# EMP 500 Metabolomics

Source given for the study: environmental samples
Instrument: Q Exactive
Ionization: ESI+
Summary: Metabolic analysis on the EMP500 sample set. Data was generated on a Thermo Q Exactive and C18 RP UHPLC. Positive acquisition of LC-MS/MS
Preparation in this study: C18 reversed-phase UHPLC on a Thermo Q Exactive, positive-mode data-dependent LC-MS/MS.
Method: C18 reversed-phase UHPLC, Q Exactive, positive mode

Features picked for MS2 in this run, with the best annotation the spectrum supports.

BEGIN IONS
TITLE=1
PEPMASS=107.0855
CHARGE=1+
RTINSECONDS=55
65.0390 8 C5H5+
67.0546 7 C5H7+
79.0544 83 C6H7+
91.0543 100 C7H7+
92.0572 3
95.0492 6
105.0699 43
107.0856 85 C8H11+ (precursor)
END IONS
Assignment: Ion formula C8H11+; adduct and structure open. Possibly formed in the source. Estimated probability 1.00.

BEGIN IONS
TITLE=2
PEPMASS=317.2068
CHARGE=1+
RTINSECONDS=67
70.0654 10 C4H8N+
82.0653 6 C5H8N+
84.0809 100 C5H10N+
86.0964 10 C5H12N+
98.0964 13 C6H12N+
128.0706 44 C6H10NO2+
130.0863 44 C6H12NO2+
140.0704 6 C7H10NO2+
142.0862 24 C7H12NO2+
147.1127 14 C6H15N2O2+
165.0546 9 C9H9O3+
186.0762 15 C8H12NO4+
203.1026 23 C8H15N2O4+
317.2072 29 C15H29N2O5+ (precursor)
END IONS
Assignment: Likely formula C15H28N2O5 ([M+H]+, ion C15H29N2O5+). Class: Carboxylic acids and derivatives. Estimated probability 0.85.

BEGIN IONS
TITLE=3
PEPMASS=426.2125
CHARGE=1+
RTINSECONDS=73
70.0653 6
73.0287 6 C3H5O2+
89.0600 5 C4H9O2+
167.0703 100 C9H11O3+
168.0743 4
191.0696 4 C11H11O3+
225.1099 7
246.9934 13
293.0889 4
316.1179 4
343.9994 13
345.1331 14 C19H21O6+
359.2721 4
372.4074 3
END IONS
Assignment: Likely formula C21H28O8 ([M+NH4]+, ion C21H32NO8+). Estimated probability 0.93.

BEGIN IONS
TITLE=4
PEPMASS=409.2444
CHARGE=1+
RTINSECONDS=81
70.0654 100 C4H8N+
72.0810 6 C4H10N+
86.0600 5 C4H8NO+
98.0600 49 C5H8NO+
120.0810 4 C8H10N+
126.0549 54 C6H8NO2+
136.0761 4
167.1179 14 C9H15N2O+
195.1128 24 C10H15N2O2+
215.1391 96 C10H19N2O3+
216.1420 6
312.1911 66 C15H26N3O4+
313.1947 5
409.2446 50 C20H33N4O5+ (precursor)
END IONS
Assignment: Likely formula C20H32N4O5 ([M+H]+, ion C20H33N4O5+). Class: Polypeptides. Estimated probability 1.00.
Chance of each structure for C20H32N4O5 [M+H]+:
CC(C)C(NC(=O)C1CCCN1C(=O)C1CCCN1C(=O)C1CCCN1)C(=O)O (in silico) (22%)
not listed (78%)

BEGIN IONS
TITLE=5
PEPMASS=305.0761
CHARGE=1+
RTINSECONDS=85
116.0494 13 C8H6N+
123.0442 7 C7H7O2+
137.0597 38 C8H9O2+
138.0630 28
144.0444 32 C9H6NO+
172.0393 100 C10H6NO2+
173.0424 7
187.0868 11 C11H11N2O+
189.0659 10 C10H9N2O2+
190.0497 58 C10H8NO3+
199.0500 13 C11H7N2O2+
215.0816 25 C12H11N2O2+
287.0658 8 C14H11N2O5+
305.0764 97 C14H13N2O6+ (precursor)
END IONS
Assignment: Likely formula C14H12N2O6 ([M+H]+, ion C14H13N2O6+). Class: Carboxylic acids and derivatives. Estimated probability 0.97.
Chance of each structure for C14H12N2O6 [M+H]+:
2-(2-oxo-1,2-dihydroquinoline-4-carboxamido)succinic acid, O=C(O)CC(NC(=O)c1cc(O)nc2ccccc12)C(=O)O (30%)
not listed (70%)

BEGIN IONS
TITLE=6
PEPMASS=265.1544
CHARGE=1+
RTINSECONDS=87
105.0698 7 C8H9+
119.0857 8 C9H11+
120.0808 100 C8H10N+
135.0802 12 C9H11O+
139.0387 7 C7H7O3+
145.0283 10 C9H5O2+
147.0805 7 C10H11O+
159.1169 7 C12H15+
161.0959 7 C11H13O+
165.0911 7 C10H13O2+
175.0754 12 C11H11O2+
177.0546 54 C10H9O3+
203.1062 10 C13H15O2+
265.1534 24 C14H21N2O3+ (precursor)
END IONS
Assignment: Ion formula C14H21N2O3+; adduct and structure open. Estimated probability 1.00.

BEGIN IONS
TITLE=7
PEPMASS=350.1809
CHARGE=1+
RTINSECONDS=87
70.0654 22 C4H8N+
71.0858 19 C5H11+
99.0803 20 C6H11O+
122.0601 19 C7H8NO+
142.1224 24 C8H16NO+
170.0809 27 C8H12NO3+
172.0605 21 C7H10NO4+
188.1279 20 C9H18NO3+
200.0551 22
218.0658 74 C8H12NO6+
266.1382 100 C14H20NO4+
296.1476 23
314.1588 93 C15H24NO6+
332.1703 47 C15H26NO7+
END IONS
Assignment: Likely formula C15H27NO8 ([M+H]+, ion C15H28NO8+). Estimated probability 0.98.

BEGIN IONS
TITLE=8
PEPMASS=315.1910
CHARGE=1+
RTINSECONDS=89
72.0810 5 C4H10N+
86.0965 10 C5H12N+
87.0440 4 C4H7O2+
105.0335 11 C7H5O+
142.0499 10 C6H8NO3+
149.0597 24 C9H9O2+
171.1491 5 C9H19N2O+
219.1492 7 C13H19N2O+
237.1596 8 C13H21N2O2+
261.1591 9 C15H21N2O2+
279.1700 9 C15H23N2O3+
283.0957 5
297.1804 12 C15H25N2O4+
315.1913 100 C15H27N2O5+ (precursor)
END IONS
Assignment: Tentative composition C15H27N2O5+. Estimated probability 0.77.

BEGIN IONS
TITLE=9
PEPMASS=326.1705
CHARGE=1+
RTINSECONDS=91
70.0654 5 C4H8N+
71.0857 4
87.0442 5 C4H7O2+
89.0597 14 C4H9O2+
95.0603 3
110.0713 11 C5H8N3+
133.0859 7 C6H13O3+
253.1543 4 C13H21N2O3+
262.1546 8 C14H20N3O2+
265.1544 6 C14H21N2O3+
280.1651 100 C14H22N3O3+
281.1710 7
326.1702 79 C15H24N3O5+ (precursor)
END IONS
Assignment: Likely formula C15H23N3O5 ([M+H]+, ion C15H24N3O5+). Estimated probability 0.81.
Chance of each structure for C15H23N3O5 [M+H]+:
O=C(O)CCCCCCCC(=O)NC(Cc1cnc[nH]1)C(=O)O (in silico) (20%)
not listed (80%)

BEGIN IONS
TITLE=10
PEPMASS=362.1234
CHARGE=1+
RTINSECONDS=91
86.0965 3
123.0439 6 C7H7O2+
133.0647 3
137.0597 5 C8H9O2+
165.0909 3
167.0703 46 C9H11O3+
181.0495 33 C9H9O4+
182.0528 4
192.0650 4
193.0495 100 C10H9O4+
194.0527 4
210.0761 31 C10H12NO4+
END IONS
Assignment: Ion formula C18H20NO7+; adduct and structure open. Estimated probability 0.99.

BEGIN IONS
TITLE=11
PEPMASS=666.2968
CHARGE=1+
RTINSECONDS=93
71.0859 6 C5H11+
74.0239 48
97.1012 7 C7H13+
99.0805 13 C6H11O+
115.1118 31 C7H15O+
142.1227 57
185.0807 10 C9H13O4+
188.1281 100 C9H18NO3+
189.1318 4
END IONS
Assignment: Precursor ion composition C29H48NO16+; no structure assigned.

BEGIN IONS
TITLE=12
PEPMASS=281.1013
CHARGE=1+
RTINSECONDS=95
81.0336 97 C5H5O+
181.0856 14 C10H13O3+
185.0810 14 C9H13O4+
191.0703 24 C11H11O3+
192.0780 14 C11H12O3+•
204.0781 26 C12H12O3+•
209.0809 18 C11H13O4+
219.0653 18 C12H11O4+
220.0733 19 C12H12O4+•
221.0808 64 C12H13O4+
234.0884 17 C13H14O4+•
235.0961 29 C13H15O4+
263.0910 100 C14H15O5+
281.1005 27 C14H17O6+ (precursor)
END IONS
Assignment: Ion formula C14H17O6+; adduct and structure open. Estimated probability 0.99.

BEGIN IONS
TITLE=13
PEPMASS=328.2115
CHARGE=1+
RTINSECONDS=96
60.0812 14 C3H10N+
73.0286 7 C3H5O2+
79.0544 6 C6H7+
85.0285 87 C4H5O2+
89.0597 27
93.0699 16 C7H9+
116.0706 6 C5H10NO2+
121.1012 72 C9H13+
133.0859 14
149.0961 8 C10H13O+
167.1067 9 C10H15O2+
251.1276 12 C14H19O4+
283.1747 8
328.2117 100 C17H30NO5+ (precursor)
END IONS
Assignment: CAR 10:2;O, C17H29NO5, [M+H]+; acylcarnitine by its class-specific fragments. The places of the oxygens and of any double bond are not determined.

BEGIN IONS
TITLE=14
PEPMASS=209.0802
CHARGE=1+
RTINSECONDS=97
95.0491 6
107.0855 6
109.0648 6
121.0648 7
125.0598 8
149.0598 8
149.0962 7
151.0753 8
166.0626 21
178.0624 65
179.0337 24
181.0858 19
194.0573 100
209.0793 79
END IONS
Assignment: Unassigned.

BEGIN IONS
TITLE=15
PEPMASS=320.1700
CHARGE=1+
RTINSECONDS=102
70.0654 23 C4H8N+
72.0811 15 C4H10N+
86.0965 22 C5H12N+
111.0805 14 C7H11O+
122.0600 17 C7H8NO+
140.0705 19 C7H10NO2+
142.0499 45 C6H8NO3+
143.1176 17
168.0654 13 C8H10NO3+
188.0553 100 C7H10NO5+
220.1332 21 C13H18NO2+
266.1385 23 C14H20NO4+
284.1489 64 C14H22NO5+
302.1591 27 C14H24NO6+
END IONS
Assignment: Likely formula C14H25NO7 ([M+H]+, ion C14H26NO7+). Estimated probability 0.92.

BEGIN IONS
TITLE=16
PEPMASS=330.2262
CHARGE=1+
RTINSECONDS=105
70.0653 17 C4H8N+
72.0810 16 C4H10N+
85.0284 58 C4H5O2+
86.0601 14 C4H8NO+
86.0965 28 C5H12N+
123.1167 35 C9H15+
185.1648 19
218.1539 14 C14H20NO+
236.1643 14 C14H22NO2+
253.1432 22 C14H21O4+
276.1952 14 C17H26NO2+
294.2055 25 C17H28NO3+
312.2160 26 C17H30NO4+
330.2271 100 C17H32NO5+ (precursor)
END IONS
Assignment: Lipid: CAR 10:1;O (C17H31NO5, [M+H]+). The places of the oxygens and of any double bond are not determined.

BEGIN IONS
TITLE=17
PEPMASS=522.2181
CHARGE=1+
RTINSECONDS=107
85.0285 59 C4H5O2+
97.0284 21 C5H5O2+
99.0440 14 C5H7O2+
103.0389 77 C4H7O3+
109.0284 14 C6H5O2+
127.0389 100 C6H7O3+
145.0495 61 C6H9O4+
163.0601 33 C6H11O5+
181.0859 52 C10H13O3+
199.0964 32 C10H15O4+
223.0964 11 C12H15O4+
265.1068 12 C14H17O5+
289.1080 16
307.1187 13
END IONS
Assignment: Likely formula C22H32O13 ([M+NH4]+, ion C22H36NO13+). Estimated probability 0.99.

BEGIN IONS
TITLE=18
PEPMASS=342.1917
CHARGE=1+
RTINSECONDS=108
60.0812 13 C3H10N+
70.0654 8 C4H8N+
85.0285 79 C4H5O2+
86.0964 20 C5H12N+
87.0441 8 C4H7O2+
107.0855 16 C8H11+
116.0706 15 C5H10NO2+
135.0804 25 C9H11O+
153.0909 19 C9H13O2+
175.0865 8
181.0495 100 C9H9O4+
237.1120 22 C13H17O4+
283.1170 43 C14H19O6+
342.1912 95 C17H28NO6+ (precursor)
END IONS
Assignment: Lipid: CAR 10:3;O2 (C17H27NO6, [M+H]+). The places of the oxygens and of any double bond are not determined.

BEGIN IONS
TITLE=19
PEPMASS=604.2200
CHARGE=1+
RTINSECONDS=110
86.0964 3
149.0597 4 C9H9O2+
155.0701 5 C8H11O3+
167.0702 11 C9H11O3+
177.0546 12 C10H9O3+
181.0495 100 C9H9O4+
182.0527 4
191.0700 6 C11H11O3+
192.0775 3
199.0599 8 C9H11O5+
209.0808 12 C11H13O4+
227.0914 6 C11H15O5+
325.0916 6 C15H17O8+
343.1028 4 C15H19O9+
END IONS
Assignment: Likely formula C26H34O15 ([M+NH4]+, ion C26H38NO15+). Class: Tannins. Estimated probability 0.99.
Chance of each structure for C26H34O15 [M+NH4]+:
COc1cc(C(=O)OCC2OC(OC(CO)C(O)c3cc(OC)c(O)c(OC)c3)C(O)C(O)C2O)cc(OC)c1O (45%)
COc1cc(C(=O)OCC2OC(Oc3c(OC)cc(C(O)C(O)CO)cc3OC)C(O)C(O)C2O)cc(OC)c1O (in silico) (10%)
not listed (45%)

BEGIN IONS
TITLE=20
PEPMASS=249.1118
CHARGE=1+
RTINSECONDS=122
129.0699 8 C10H9+
131.0855 15 C10H11+
143.0855 4
157.0648 6 C11H9O+
159.0805 26 C11H11O+
161.0962 8 C11H13O+
171.0803 6 C12H11O+
187.0753 20 C12H11O2+
189.0909 11 C12H13O2+
199.0751 3 C13H11O2+
204.0781 10 C12H12O3+•
221.1173 4
231.1017 8 C14H15O3+
249.1120 100 C14H17O4+ (precursor)
END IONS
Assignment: Level 3: related to the [M+H-H2O]+ ion of 1-[3-hydroxy-2-(2-hydroxypropan-2-yl)-2,3-dihydro-1-benzofuran-5-yl]ethanone, CC(=O)c1ccc2c(c1)C(O)C(C(C)(C)O)O2, with +CH2O (+30.0106 Da). That gives C14H17O4+. Treat the relationship as a lead only.
